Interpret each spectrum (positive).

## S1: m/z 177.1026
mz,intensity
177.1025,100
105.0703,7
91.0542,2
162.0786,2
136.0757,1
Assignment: The ion is C10H13N2O+. RT = 3.3 min.
Assigned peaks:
- 91.0542 C7H7+
- 105.0703 C8H9+
- 136.0757 C8H10NO+
- 162.0786 C9H10N2O+•
- 177.1025 C10H13N2O+ (precursor)

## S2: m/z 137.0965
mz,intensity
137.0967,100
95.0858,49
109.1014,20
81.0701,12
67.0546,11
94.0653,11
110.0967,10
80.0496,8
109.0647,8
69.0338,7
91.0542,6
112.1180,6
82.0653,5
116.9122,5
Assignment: The ion is C9H13O+. RT = 3.3 min.
Assigned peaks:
- 67.0546 C5H7+
- 69.0338 C4H5O+
- 81.0701 C6H9+
- 91.0542 C7H7+
- 95.0858 C7H11+
- 109.0647 C7H9O+
- 109.1014 C8H13+
- 137.0967 C9H13O+ (precursor)

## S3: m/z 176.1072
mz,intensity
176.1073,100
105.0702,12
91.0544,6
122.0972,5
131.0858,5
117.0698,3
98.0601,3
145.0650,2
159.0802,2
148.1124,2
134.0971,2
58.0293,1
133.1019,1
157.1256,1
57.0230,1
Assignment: The ion is C11H14NO+. RT = 3.3 min.
Assigned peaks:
- 58.0293 C2H4NO+
- 91.0544 C7H7+
- 98.0601 C5H8NO+
- 105.0702 C8H9+
- 117.0698 C9H9+
- 122.0972 C8H12N+
- 131.0858 C10H11+
- 133.1019 C10H13+
- 134.0971 C9H12N+
- 145.0650 C10H9O+
- 148.1124 C10H14N+
- 159.0802 C11H11O+
- 176.1073 C11H14NO+ (precursor)

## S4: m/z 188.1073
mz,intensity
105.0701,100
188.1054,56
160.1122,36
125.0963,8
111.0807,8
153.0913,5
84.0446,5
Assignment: Not annotated. RT = 3.4 min

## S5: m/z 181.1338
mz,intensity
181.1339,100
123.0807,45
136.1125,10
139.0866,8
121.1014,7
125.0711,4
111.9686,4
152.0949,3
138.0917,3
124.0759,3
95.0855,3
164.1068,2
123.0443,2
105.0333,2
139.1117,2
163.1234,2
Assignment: The ion is C10H17N2O+. RT = 3.4 min.
Assigned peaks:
- 95.0855 C7H11+
- 121.1014 C9H13+
- 123.0807 C8H11O+
- 124.0759 C7H10NO+
- 125.0711 C6H9N2O+
- 136.1125 C9H14N+
- 138.0917 C8H12NO+
- 139.0866 C7H11N2O+
- 139.1117 C9H15O+
- 163.1234 C10H15N2+
- 164.1068 C10H14NO+
- 181.1339 C10H17N2O+ (precursor)

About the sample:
Organism: Homo sapiens
Instrument: Q Exactive
Preparation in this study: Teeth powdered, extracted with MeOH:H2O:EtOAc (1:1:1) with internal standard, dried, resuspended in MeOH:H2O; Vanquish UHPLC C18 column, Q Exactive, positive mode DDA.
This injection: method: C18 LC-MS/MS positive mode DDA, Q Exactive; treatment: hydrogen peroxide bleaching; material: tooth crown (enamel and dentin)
Data set: phase 3 300 human teeth samples
Accession: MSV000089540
